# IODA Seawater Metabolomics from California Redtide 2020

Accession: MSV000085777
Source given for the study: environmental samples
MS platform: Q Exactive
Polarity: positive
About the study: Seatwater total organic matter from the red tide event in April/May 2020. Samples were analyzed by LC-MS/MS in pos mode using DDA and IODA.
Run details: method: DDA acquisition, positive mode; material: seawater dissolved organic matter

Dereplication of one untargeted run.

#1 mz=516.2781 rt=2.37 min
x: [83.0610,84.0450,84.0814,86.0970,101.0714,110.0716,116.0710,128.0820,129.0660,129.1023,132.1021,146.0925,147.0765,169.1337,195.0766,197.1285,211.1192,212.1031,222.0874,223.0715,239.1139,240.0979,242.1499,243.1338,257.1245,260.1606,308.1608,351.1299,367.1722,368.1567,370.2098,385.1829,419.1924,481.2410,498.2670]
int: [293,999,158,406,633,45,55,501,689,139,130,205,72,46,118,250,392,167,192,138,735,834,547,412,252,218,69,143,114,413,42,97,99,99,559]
assignment: ["C4H7N2+","C4H6NO+","C5H10N+","C5H12N+","C4H9N2O+","C5H8N3+","C5H10NO2+","C5H10N3O+","C5H9N2O2+","C6H13N2O+","C6H14NO2+","C5H12N3O2+","C5H11N2O3+","C9H17N2O+","C9H11N2O3+","C10H17N2O2+","C9H15N4O2+","C9H14N3O3+","C10H12N3O3+","C10H11N2O4+",null,"C10H14N3O4+","C11H20N3O3+","C11H19N2O4+","C10H17N4O4+","C11H22N3O4+","C15H22N3O4+",null,"C15H23N6O5+","C15H22N5O6+","C16H28N5O5+","C15H25N6O6+","C20H27N4O6+ loss of CH11N3O2","C21H33N6O7+ loss of H2O + NH3","C21H36N7O7+ loss of H2O"]
Interpretation: Ion C21H38N7O8+, likely [M+H]+ of C21H37N7O8; structure open. Class: Polypeptides. (p = 0.98).
Candidates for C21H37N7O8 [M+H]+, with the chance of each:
  CC(C)CC(NC(=O)C(CCC(N)=O)NC(=O)C(CCC(N)=O)NC(=O)C(N)CCC(N)=O)C(=O)O (in silico) 0.07
  CCC(C)C(NC(=O)C(CCC(N)=O)NC(=O)C(CCC(N)=O)NC(=O)C(N)CCC(N)=O)C(=O)O (in silico) 0.05
  none of these 0.88

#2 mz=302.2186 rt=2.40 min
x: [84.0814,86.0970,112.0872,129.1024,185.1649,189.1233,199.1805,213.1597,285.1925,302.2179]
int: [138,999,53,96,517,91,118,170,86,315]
assignment: ["C5H10N+","C5H12N+","C5H10N3+","C6H13N2O+","C10H21N2O+","C8H17N2O3+","C11H23N2O+","C11H21N2O2+ loss of C2H7N3O","C13H25N4O3+ loss of NH3","precursor"]
Interpretation: Ion C13H28N5O3+, likely [M+H]+ of C13H27N5O3; structure open. Class: Carboxylic acids and derivatives. (p = 0.93)

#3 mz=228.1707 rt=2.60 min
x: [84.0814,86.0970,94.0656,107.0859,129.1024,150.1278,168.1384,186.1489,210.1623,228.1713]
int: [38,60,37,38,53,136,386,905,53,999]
assignment: ["C5H10N+","C5H12N+","C6H8N+","C8H11+","C6H13N2O+ loss of C5H9NO","C10H16N+ loss of CH6N2O2","C10H18NO+ loss of CH4N2O","C10H20NO2+ loss of CH2N2",null,"precursor"]
Interpretation: Tentative composition C11H22N3O2+. (p = 0.80)

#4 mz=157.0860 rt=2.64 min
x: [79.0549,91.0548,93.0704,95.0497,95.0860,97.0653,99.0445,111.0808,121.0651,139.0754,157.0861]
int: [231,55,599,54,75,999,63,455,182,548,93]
assignment: ["C6H7+ loss of C2H6O3","C7H7+ loss of CH6O3","C7H9+ loss of CH2O2 + H2O","C6H7O+ loss of C2H6O2","C7H11+ loss of CH2O3","C6H9O+ loss of C2H4O2","C5H7O2+ loss of C3H6O","C7H11O+ loss of CH2O2","C8H9O+ loss of 2 H2O","C8H11O2+ loss of H2O","precursor"]
Interpretation: Ion C8H13O3+, likely [M+H]+ of C8H12O3; structure open. Class: Lactones. (p = 0.92).
Candidates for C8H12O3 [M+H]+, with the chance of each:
  4-(3-oxobutyl)oxolan-2-one, CC(=O)CCC1COC(=O)C1 0.07
  5-(3-oxobutyl)oxolan-2-one, CC(=O)CCC1CCC(=O)O1 0.07
  5,5-dimethyl-3,3a,6,6a-tetrahydrofuro[3,2-b]furan-2-one, CC1(C)CC2OC(=O)CC2O1 0.06
  none of these 0.80

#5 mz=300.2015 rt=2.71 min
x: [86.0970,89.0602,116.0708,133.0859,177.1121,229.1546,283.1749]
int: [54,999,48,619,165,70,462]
assignment: [null,"C4H9O2+ (*CCOCCO)",null,null,null,null,"C12H27O7+ loss of NH3"]
Interpretation: Best structure, with high confidence: Hexaethylene glycol, OCCOCCOCCOCCOCCOCCO (C12H26O7, [M+NH4]+). Class: Organooxygen compounds. (p = 0.94).
Candidates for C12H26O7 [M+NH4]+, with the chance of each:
  Hexaethylene glycol, OCCOCCOCCOCCOCCOCCO 0.94
  none of these 0.06

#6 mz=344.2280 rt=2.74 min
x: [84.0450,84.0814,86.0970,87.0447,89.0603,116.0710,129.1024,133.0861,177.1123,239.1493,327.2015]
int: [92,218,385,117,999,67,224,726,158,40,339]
assignment: [null,null,null,"C4H7O2+","C4H9O2+",null,null,null,"C8H17O4+","C10H23O6+","C14H31O8+ loss of NH3"]
Interpretation: Ion formula C14H34NO8+; adduct and structure open. Class: Organooxygen compounds. (p = 1.00)

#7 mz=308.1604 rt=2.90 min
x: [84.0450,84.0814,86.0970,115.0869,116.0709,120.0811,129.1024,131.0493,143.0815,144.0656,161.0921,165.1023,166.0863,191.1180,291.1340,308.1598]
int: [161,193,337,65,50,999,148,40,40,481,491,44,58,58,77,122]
assignment: ["C4H6NO+","C5H10N+","C5H12N+","C5H11N2O+",null,"C8H10N+","C6H13N2O+","C9H7O+",null,"C6H10NO3+","C6H13N2O3+","C9H13N2O+",null,"C11H15N2O+","C15H19N2O4+ loss of NH3","precursor"]
Interpretation: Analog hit: Phe-Gln | NC(=O)CCC(NC(=O)C(N)Cc1ccccc1)C(=O)O | [M+H]+ | delta +14.0157 | +CH2. Likely C15H21N3O4, observed as [M+H]+. The scaffold is a hypothesis.

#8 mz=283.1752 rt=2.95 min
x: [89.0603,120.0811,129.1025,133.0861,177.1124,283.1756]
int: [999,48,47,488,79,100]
assignment: ["C4H9O2+ (*CCOCCO)",null,null,null,"C8H17O4+ (*CCOCCOCCOCCO)","precursor"]
Interpretation: Putatively Hexaethylene glycol (C12H26O7, [M+H]+): O(CCOCCO)CCOCCOCCOCCO

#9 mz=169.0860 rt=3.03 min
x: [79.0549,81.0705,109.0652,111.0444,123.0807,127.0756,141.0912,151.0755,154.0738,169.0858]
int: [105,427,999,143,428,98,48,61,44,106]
assignment: ["C6H7+ loss of C3H6O3","C6H9+ loss of C3H4O3","C7H9O+ loss of C2H4O2","C6H7O2+ loss of C3H6O",null,"C7H11O2+ loss of C2H2O","C8H13O2+ loss of CO","C9H11O2+ loss of H2O",null,"precursor"]
Interpretation: Ion C9H13O3+, likely [M+H]+ of C9H12O3; structure open. (p = 0.83).
Candidates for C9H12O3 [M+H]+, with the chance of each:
  3-methyl-2-(3-oxobutyl)-2H-furan-5-one, CC(=O)CCC1OC(=O)C=C1C 0.14
  3,5-dimethyl-5-(2-oxopropyl)furan-2-one, CC(=O)CC1(C)C=C(C)C(=O)O1 0.14
  CC(=O)CCC1=C(C)COC1=O (in silico) 0.05
  none of these 0.67

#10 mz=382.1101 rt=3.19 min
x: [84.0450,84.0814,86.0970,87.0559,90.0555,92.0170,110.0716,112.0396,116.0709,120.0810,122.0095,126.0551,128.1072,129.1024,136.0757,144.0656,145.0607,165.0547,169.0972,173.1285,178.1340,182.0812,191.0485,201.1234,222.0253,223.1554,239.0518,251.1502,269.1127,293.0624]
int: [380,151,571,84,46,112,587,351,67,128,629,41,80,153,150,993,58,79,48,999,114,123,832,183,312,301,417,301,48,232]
assignment: ["C4H6NO+","C5H10N+","C5H12N+","C3H7N2O+","C3H8NO2+","C2H6NOS+","C5H8N3+","C5H6NO2+","C5H10NO2+","C8H10N+",null,"C6H8NO2+","C7H14NO+","C6H13N2O+","C8H10NO+","C6H10NO3+","C5H9N2O3+","C9H9O3+","C8H13N2O2+","C8H17N2O2+","C10H16N3+","C9H12NO3+","C6H11N2O3S+","C9H17N2O3+","C7H12NO3S2+",null,"C7H15N2O3S2+","C11H23O6+","C12H17N2O5+","C10H17N2O4S2+ loss of C3H7NO2"]
Interpretation: Ion C13H24N3O6S2+, likely [M+H]+ of C13H23N3O6S2; structure open. Class: Carboxylic acids and derivatives. (p = 0.92)

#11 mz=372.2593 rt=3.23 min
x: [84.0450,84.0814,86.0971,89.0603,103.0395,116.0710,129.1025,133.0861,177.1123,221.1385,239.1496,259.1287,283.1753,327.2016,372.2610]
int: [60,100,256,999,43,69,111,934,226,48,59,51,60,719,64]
assignment: [null,null,null,"C4H9O2+","C4H7O3+",null,null,null,"C8H17O4+",null,"C10H23O6+",null,"C12H27O7+ loss of C4H11NO","C14H31O8+ loss of C2H7N","precursor"]
Interpretation: Ion formula C16H38NO8+; adduct and structure open. Class: Organooxygen compounds. (p = 0.96)

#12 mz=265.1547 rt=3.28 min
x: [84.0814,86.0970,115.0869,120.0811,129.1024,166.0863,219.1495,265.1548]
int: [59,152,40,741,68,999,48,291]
assignment: ["C5H10N+","C5H12N+",null,"C8H10N+","C6H13N2O+","C9H12NO2+ loss of C5H9NO","C13H19N2O+ loss of CH2O2","precursor"]
Interpretation: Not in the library, but it fragments like Glycyl-L-phenylalanine (NCC(=O)NC(Cc1ccccc1)C(=O)O) offset by +42.0470 = +C3H6. So [M+H]+ of C14H20N2O3. The scaffold is a hypothesis.

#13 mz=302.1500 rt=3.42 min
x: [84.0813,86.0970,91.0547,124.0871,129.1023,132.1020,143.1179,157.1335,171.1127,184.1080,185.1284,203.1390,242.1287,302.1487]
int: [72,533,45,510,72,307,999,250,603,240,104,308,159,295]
assignment: ["C5H10N+","C5H12N+","C7H7+","C6H10N3+","C6H13N2O+","C6H14NO2+","C7H15N2O+",null,"C8H15N2O2+","C8H14N3O2+",null,null,"C14H16N3O+ loss of C2H4O2","precursor"]
Interpretation: Ion C16H20N3O3+; neutral C16H19N3O3, RDBE 9; structure open.

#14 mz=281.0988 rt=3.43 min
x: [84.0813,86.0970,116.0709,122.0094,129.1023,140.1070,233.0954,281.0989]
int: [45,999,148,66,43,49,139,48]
assignment: ["C5H10N+","C5H12N+","C5H10NO2+","C3H8NS2+","C6H13N2O+","C8H14NO+","C9H17N2O3S+ loss of CH4S","precursor"]
Interpretation: Ion C10H21N2O3S2+, likely [M+H]+ of C10H20N2O3S2; structure open. Class: Carboxylic acids and derivatives. (p = 0.97).
Candidates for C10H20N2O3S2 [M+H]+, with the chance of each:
  CCC(C)C(NC(=O)C(N)CSSC)C(=O)O (in silico) 0.15
  CSSCC(N)C(=O)NC(CC(C)C)C(=O)O (in silico) 0.05
  none of these 0.80

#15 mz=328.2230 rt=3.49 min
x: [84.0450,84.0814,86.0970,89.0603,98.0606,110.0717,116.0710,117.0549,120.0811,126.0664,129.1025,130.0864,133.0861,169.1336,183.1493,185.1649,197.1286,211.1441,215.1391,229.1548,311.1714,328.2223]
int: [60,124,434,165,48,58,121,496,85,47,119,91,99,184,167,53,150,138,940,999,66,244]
assignment: ["C4H6NO+","C5H10N+","C5H12N+",null,"C5H8NO+","C5H8N3+","C5H10NO2+","C5H9O3+","C8H10N+","C5H8N3O+","C6H13N2O+","C6H12NO2+",null,"C9H17N2O+","C10H19N2O+","C10H21N2O+","C10H17N2O2+","C11H19N2O2+","C10H19N2O3+","C11H21N2O3+ loss of C5H9NO",null,"precursor"]
Interpretation: Ion C16H30N3O4+, likely [M+H]+ of C16H29N3O4; structure open. (p = 0.98)

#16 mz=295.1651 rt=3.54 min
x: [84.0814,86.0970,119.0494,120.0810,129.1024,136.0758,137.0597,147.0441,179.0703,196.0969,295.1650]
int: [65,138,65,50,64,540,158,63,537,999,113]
assignment: ["C5H10N+","C5H12N+","C8H7O+","C8H10N+","C6H13N2O+","C8H10NO+","C8H9O2+","C9H7O2+","C10H11O3+","C10H14NO3+ loss of C5H9NO","precursor"]
Interpretation: Ion C15H23N2O4+, likely [M+H]+ of C15H22N2O4; structure open. Class: Carboxylic acids and derivatives. (p = 0.98).
Candidates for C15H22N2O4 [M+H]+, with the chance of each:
  COC(=O)C(Cc1ccc(O)cc1)NC(=O)C(N)C(C)C 0.18
  none of these 0.82

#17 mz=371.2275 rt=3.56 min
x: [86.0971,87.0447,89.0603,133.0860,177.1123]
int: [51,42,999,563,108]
assignment: [null,"C4H7O2+","C4H9O2+ (*CCOCCO)",null,"C8H17O4+ (*CCOCCOCCOCCO)"]
Interpretation: Best structure, with high confidence: Octaethylene glycol, OCCOCCOCCOCCOCCOCCOCCOCCO (C16H34O9, [M+H]+). (p = 0.92).
Candidates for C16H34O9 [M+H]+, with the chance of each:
  Octaethylene glycol, OCCOCCOCCOCCOCCOCCOCCOCCO 0.92
  none of these 0.08

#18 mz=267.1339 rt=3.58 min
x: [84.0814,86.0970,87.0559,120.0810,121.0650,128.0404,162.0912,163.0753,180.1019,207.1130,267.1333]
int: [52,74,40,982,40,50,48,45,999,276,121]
assignment: [null,null,null,"C8H10N+","C8H9O+",null,null,"C10H11O2+","C10H14NO2+ loss of C3H5NO2","C11H15N2O2+ loss of C2H4O2","precursor"]
Interpretation: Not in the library, but it fragments like 3-hydroxypentanoyl phenylalanine (CCC(O)CC(=O)NC(Cc1ccccc1)C(=O)O) offset by +0.9952 = +N -CH. So [M+H]+ of C13H18N2O4. Treat the relationship as a lead only.
